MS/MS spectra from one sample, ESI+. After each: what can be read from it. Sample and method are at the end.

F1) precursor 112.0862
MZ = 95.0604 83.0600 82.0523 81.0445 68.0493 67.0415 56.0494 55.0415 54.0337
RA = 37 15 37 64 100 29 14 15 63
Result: C5H9N3, seen as [M+H]+. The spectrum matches Histamine, NCCc1c[nH]cn1 (MSI level 2). (Organic nitrogen compounds / Organonitrogen compounds). Observed at 40 s.
Assigned peaks: 95.0604: C5H7N2+ loss of NH3; 83.0600: C4H7N2+ loss of CH3N; 81.0445: C4H5N2+ loss of CH5N; 68.0493: C4H6N+ loss of CH4N2; 56.0494: C3H6N+ loss of C2H4N2; 54.0337: C3H4N+ loss of C2H6N2

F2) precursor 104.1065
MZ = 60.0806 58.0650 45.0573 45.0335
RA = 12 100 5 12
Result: C5H14NO, seen as [M]+. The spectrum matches Choline, C[N+](C)(C)CCO (MSI level 2). Observed at 43 s.
Assigned peaks: 60.0806: C3H10N+ protonated trimethylamine; 58.0650: C3H8N+ dimethyliminium; 45.0335: C2H5O+ loss of C3H9N

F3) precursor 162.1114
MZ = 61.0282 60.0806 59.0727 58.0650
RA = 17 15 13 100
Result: Ion formula C7H16NO3+; adduct and structure open. Estimated probability 1.00. Observed at 47 s.
Assigned peaks: 61.0282: C2H5O2+; 60.0806: C3H10N+; 58.0650: C3H8N+

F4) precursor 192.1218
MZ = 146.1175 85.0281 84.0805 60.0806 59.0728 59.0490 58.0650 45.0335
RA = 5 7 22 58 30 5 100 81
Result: Ion formula C8H18NO4+; adduct and structure open. Estimated probability 1.00. Observed at 48 s.
Assigned peaks: 146.1175: C7H16NO2+ loss of CH2O2; 85.0281: C4H5O2+; 84.0805: C5H10N+; 60.0806: C3H10N+; 59.0490: C3H7O+; 58.0650: C3H8N+; 45.0335: C2H5O+

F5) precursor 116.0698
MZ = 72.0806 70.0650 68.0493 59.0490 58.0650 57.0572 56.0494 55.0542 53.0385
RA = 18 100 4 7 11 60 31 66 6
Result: Likely formula C5H9NO2 ([M+H]+, ion C5H10NO2+). Estimated probability 0.98. Observed at 49 s.
Assigned peaks: 72.0806: C4H10N+ loss of CO2; 70.0650: C4H8N+ loss of CH2O2; 68.0493: C4H6N+ loss of CH4O2; 59.0490: C3H7O+ loss of C2H3NO; 58.0650: C3H8N+ loss of C2H2O2; 56.0494: C3H6N+ loss of C2H4O2; 55.0542: C4H7+ loss of CH3NO2; 53.0385: C4H5+ loss of CH5NO2
Candidates for C5H9NO2 [M+H]+, with the chance of each: 3-amino-4,4-dimethyloxetan-2-one, CC1(C)OC(=O)C1N: 48%; something else: 52%

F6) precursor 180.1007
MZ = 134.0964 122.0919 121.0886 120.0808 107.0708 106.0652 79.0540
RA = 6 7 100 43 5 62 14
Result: Likely formula C10H13NO2 ([M+H]+, ion C10H14NO2+). Likely class: Pyridines and derivatives. Estimated probability 0.77. Observed at 60 s.
Assigned peaks: 134.0964: C9H12N+ loss of CH2O2; 121.0886: C8H11N+•; 120.0808: C8H10N+ loss of C2H4O2; 106.0652: C7H8N+ loss of C3H6O2; 79.0540: C6H7+

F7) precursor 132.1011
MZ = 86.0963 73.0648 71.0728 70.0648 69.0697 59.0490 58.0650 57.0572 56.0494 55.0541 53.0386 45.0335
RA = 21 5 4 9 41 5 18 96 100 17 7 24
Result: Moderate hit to Isoleucine, CCC(C)C(N)C(=O)O; C6H13NO2 as [M+H]+. The formula is firmer than the structure. Observed at 69 s.
Assigned peaks: 86.0963: C5H12N+ loss of CH2O2; 73.0648: C4H9O+ loss of C2H5NO; 70.0648: C4H8N+ loss of C2H6O2; 69.0697: C5H9+ loss of CH5NO2; 59.0490: C3H7O+ loss of C3H7NO; 58.0650: C3H8N+ loss of C3H6O2; 56.0494: C3H6N+ loss of C3H8O2; 55.0541: C4H7+ loss of C2H7NO2; 53.0386: C4H5+ loss of C2H9NO2; 45.0335: C2H5O+ loss of C4H9NO

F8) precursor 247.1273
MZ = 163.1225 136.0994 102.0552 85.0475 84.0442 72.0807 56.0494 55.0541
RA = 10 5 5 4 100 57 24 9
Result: Level 3: related to the [M+H]+ ion of Gamma-Glutamylalanine, CC(NC(=O)CCC(N)C(=O)O)C(=O)O, with +C2H4 (+28.0313 Da). Ion C10H19N2O5+, neutral C10H18N2O5. The link is tentative. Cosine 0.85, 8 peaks. Observed at 73 s.
Assigned peaks: 102.0552: C4H8NO2+; 84.0442: C4H6NO+; 72.0807: C4H10N+; 56.0494: C3H6N+

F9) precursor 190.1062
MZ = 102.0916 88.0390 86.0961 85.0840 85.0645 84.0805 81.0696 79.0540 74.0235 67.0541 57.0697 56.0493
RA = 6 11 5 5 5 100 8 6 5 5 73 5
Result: Ion formula C8H16NO4+; adduct and structure open. Likely class: Carboxylic acids and derivatives. Estimated probability 1.00. Observed at 82 s.
Assigned peaks: 102.0916: C5H12NO+ loss of C3H4O3; 88.0390: C3H6NO2+; 86.0961: C5H12N+; 85.0645: C5H9O+; 84.0805: C5H10N+; 81.0696: C6H9+; 79.0540: C6H7+; 74.0235: C2H4NO2+; 67.0541: C5H7+; 57.0697: C4H9+; 56.0493: C3H6N+

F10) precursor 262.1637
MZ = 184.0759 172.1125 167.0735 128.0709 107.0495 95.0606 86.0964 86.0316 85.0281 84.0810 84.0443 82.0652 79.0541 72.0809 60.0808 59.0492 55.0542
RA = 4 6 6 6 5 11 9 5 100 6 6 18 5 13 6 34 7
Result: CAR 5:0;O, C12H23NO5, [M+H]+; acylcarnitine by its class-specific fragments. Observed at 86 s.
Assigned peaks: 172.1125: C12H14N+ loss of H10O5; 128.0709: C6H10NO2+; 107.0495: C7H7O+; 86.0964: C5H12N+; 85.0281: C4H5O2+; 84.0810: C5H10N+; 84.0443: C4H6NO+; 82.0652: C5H8N+; 79.0541: C6H7+; 72.0809: C4H10N+; 60.0808: C3H10N+; 59.0492: C3H7O+; 55.0542: C4H7+

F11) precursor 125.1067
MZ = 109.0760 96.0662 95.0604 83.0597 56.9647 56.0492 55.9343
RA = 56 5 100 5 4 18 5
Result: Ion formula C7H13N2+; adduct and structure open. Estimated probability 0.96. Observed at 91 s.
Assigned peaks: 109.0760: C6H9N2+ loss of CH4; 95.0604: C5H7N2+ loss of C2H6; 83.0597: C4H7N2+ loss of C3H6; 56.0492: C3H6N+ loss of C4H7N

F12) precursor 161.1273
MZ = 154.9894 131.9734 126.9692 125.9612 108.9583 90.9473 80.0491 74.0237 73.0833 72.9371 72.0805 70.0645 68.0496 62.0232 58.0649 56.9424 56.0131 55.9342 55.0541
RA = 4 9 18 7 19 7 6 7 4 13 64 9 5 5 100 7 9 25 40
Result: Ion formula C7H17N2O2+; adduct and structure open. Estimated probability 1.00. Observed at 93 s.
Assigned peaks: 80.0491: C5H6N+ loss of C2H11NO2; 74.0237: C2H4NO2+ loss of C5H13N; 72.0805: C4H10N+ loss of C3H7NO2; 70.0645: C4H8N+ loss of C3H9NO2; 68.0496: C4H6N+ loss of C3H11NO2; 62.0232: CH4NO2+ loss of C6H13N; 58.0649: C3H8N+; 56.0131: C2H2NO+; 55.0541: C4H7+

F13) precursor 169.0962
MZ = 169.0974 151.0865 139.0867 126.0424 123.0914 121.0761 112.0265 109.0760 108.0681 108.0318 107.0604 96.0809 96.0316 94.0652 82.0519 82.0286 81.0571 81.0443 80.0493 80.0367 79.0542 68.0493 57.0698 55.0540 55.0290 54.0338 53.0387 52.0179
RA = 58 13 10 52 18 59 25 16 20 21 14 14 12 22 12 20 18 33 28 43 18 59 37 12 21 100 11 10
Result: Likely formula C8H12N2O2 ([M+H]+, ion C8H13N2O2+). Likely class: Azoles. Estimated probability 0.99. Observed at 106 s.
Assigned peaks: 169.0974: C8H13N2O2+ precursor; 151.0865: C8H11N2O+ loss of H2O; 139.0867: C7H11N2O+ loss of CH2O; 126.0424: C5H6N2O2+•; 123.0914: C7H11N2+ loss of CH2O2; 121.0761: C7H9N2+ loss of CH4O2; 112.0265: C4H4N2O2+•; 109.0760: C6H9N2+ loss of C2H4O2; 108.0681: C6H8N2+•; 108.0318: C5H4N2O+•; 107.0604: C6H7N2+ loss of C2H6O2; 96.0809: C6H10N+ loss of C2H3NO2; 96.0316: C4H4N2O+•; 94.0652: C6H8N+ loss of C2H5NO2; 82.0286: C4H4NO+ loss of C4H9NO; 81.0443: C4H5N2+ loss of C4H8O2; 80.0493: C5H6N+ loss of C3H7NO2; 80.0367: C4H4N2+•; 79.0542: C6H7+ loss of C2H6N2O2; 68.0493: C4H6N+; 57.0698: C4H9+; 55.0540: C4H7+; 55.0290: C2H3N2+; 54.0338: C3H4N+; 53.0387: C4H5+; 52.0179: C3H2N+
Candidates for C8H12N2O2 [M+H]+, with the chance of each: 2-(2-methylpropyl)-1H-imidazole-5-carboxylic acid, CC(C)Cc1ncc(C(=O)O)[nH]1: 11%; 2-butyl-1H-imidazole-5-carboxylic acid, CCCCc1ncc(C(=O)O)[nH]1: 4%; something else: 85%

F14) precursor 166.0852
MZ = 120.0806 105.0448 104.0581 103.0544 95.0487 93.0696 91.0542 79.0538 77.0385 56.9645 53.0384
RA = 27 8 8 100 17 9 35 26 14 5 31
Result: C9H11NO2, [M+H]+: Phenylalanine or an isomer (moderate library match). NC(Cc1ccccc1)C(=O)O The spectrum does not separate it from CC(N)(C(=O)O)c1ccccc1. Compound class: Carboxylic acids and derivatives. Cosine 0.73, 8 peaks. Observed at 122 s.
Assigned peaks: 120.0806: C8H10N+ loss of CH2O2; 103.0544: C8H7+ loss of CH5NO2; 93.0696: C7H9+ loss of C2H3NO2; 91.0542: C7H7+ loss of C2H5NO2; 79.0538: C6H7+ loss of C3H5NO2; 77.0385: C6H5+ loss of C3H7NO2

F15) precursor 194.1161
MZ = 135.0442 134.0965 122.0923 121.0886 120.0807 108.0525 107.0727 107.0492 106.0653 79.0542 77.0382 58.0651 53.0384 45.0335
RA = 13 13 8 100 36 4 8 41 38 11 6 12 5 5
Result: Ion formula C11H16NO2+; adduct and structure open. Estimated probability 0.99. Observed at 124 s.
Assigned peaks: 135.0442: C8H7O2+ loss of C3H9N; 134.0965: C9H12N+ loss of C2H4O2; 121.0886: C8H11N+•; 120.0807: C8H10N+ loss of C3H6O2; 107.0492: C7H7O+ loss of C4H9NO; 106.0653: C7H8N+ loss of C4H8O2; 79.0542: C6H7+; 77.0382: C6H5+; 58.0651: C3H8N+; 53.0384: C4H5+; 45.0335: C2H5O+

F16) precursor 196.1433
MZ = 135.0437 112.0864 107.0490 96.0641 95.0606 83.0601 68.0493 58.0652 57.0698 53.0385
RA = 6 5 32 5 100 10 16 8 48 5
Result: Likely formula C10H17N3O ([M+H]+, ion C10H18N3O+). Estimated probability 0.90. Observed at 136 s.
Assigned peaks: 112.0864: C5H10N3+ loss of C5H8O; 107.0490: C7H7O+ loss of C3H11N3; 95.0606: C5H7N2+; 83.0601: C4H7N2+; 68.0493: C4H6N+; 58.0652: C3H8N+; 57.0698: C4H9+; 53.0385: C4H5+

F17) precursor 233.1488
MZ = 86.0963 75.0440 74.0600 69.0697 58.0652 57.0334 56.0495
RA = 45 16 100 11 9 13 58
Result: Tentative: Threonylleucine (C10H20N2O4, [M+H]+), N(C(=O)C(N)C(C)O)C(CC(C)C)C(=O)O, or a close isomer. Alternative with the same formula: Thr-Ile (CCC(C)C(NC(=O)C(N)C(C)O)C(=O)O). Observed at 140 s.
Assigned peaks: 86.0963: C5H12N+; 74.0600: C3H8NO+; 58.0652: C3H8N+; 57.0334: C3H5O+; 56.0495: C3H6N+

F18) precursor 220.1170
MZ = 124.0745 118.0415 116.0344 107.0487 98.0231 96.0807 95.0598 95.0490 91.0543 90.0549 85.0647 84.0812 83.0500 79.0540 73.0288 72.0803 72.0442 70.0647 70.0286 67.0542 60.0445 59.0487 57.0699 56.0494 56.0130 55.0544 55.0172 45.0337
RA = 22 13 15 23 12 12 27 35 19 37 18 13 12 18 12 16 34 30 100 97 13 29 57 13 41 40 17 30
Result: Tentative: pantothenic acid (C9H17NO5, [M+H]+), CC(C)(CO)C(O)C(=O)NCCC(=O)O, or a close isomer. Compound class: Organooxygen compounds. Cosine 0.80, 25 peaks. Observed at 150 s.
Assigned peaks: 124.0745: C7H10NO+ loss of C2H8O4; 116.0344: C4H6NO3+; 98.0231: C4H4NO2+; 96.0807: C6H10N+; 95.0490: C6H7O+; 90.0549: C3H8NO2+; 85.0647: C5H9O+; 79.0540: C6H7+; 73.0288: C3H5O2+; 72.0442: C3H6NO+; 70.0286: C3H4NO+; 67.0542: C5H7+; 60.0445: C2H6NO+; 59.0487: C3H7O+; 57.0699: C4H9+; 56.0130: C2H2NO+; 55.0544: C4H7+; 55.0172: C3H3O+

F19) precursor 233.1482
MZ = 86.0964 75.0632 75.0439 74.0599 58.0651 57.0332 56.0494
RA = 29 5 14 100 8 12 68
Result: Formula C10H20N2O4, ion [M+H]+. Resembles Threonylleucine (CC(C)CC(NC(=O)C(N)C(C)O)C(=O)O) but not peak for peak; possibly an isomer. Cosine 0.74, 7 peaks. Observed at 162 s.
Assigned peaks: 86.0964: C5H12N+; 74.0599: C3H8NO+; 58.0651: C3H8N+; 57.0332: C3H5O+; 56.0494: C3H6N+

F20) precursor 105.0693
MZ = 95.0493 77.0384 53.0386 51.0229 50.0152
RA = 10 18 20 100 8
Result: Ion formula C8H9+; adduct and structure open. Estimated probability 1.00. Observed at 168 s.
Assigned peaks: 77.0384: C6H5+ loss of C2H4; 53.0386: C4H5+ loss of C4H4; 51.0229: C4H3+ loss of C4H6

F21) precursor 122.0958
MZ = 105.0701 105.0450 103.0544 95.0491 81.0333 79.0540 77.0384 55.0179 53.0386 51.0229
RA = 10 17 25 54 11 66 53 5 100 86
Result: Ion formula C8H12N+; adduct and structure open. Likely class: Pyridines and derivatives. Estimated probability 1.00. Observed at 171 s.
Assigned peaks: 105.0701: C8H9+ loss of NH3; 79.0540: C6H7+ loss of C2H5N; 77.0384: C6H5+ loss of C2H7N; 53.0386: C4H5+ loss of C4H7N; 51.0229: C4H3+ loss of C4H9N

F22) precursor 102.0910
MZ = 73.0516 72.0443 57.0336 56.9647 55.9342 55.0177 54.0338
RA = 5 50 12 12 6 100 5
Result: Ion formula C5H12NO+; adduct and structure open. Likely class: Fatty Acyls. Estimated probability 1.00. Observed at 181 s.
Assigned peaks: 72.0443: C3H6NO+ loss of C2H6; 57.0336: C3H5O+ loss of C2H7N; 55.0177: C3H3O+ loss of C2H9N; 54.0338: C3H4N+ loss of C2H8O

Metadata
Sample origin: Scopalina hapalia
Study design: Crude dichloromethane-methanol extracts of the marine sponge Scopalina hapalia were analysed by LC-MS/MS for molecular networking and compound isolation. The runs are fractions or extracts of one sponge specimen.
Method: UHPLC-HRMS/MS positive mode
Material: marine sponge
Extract: dichloromethane-methanol (1:1) crude extract
Project: Scopalina crude extracts
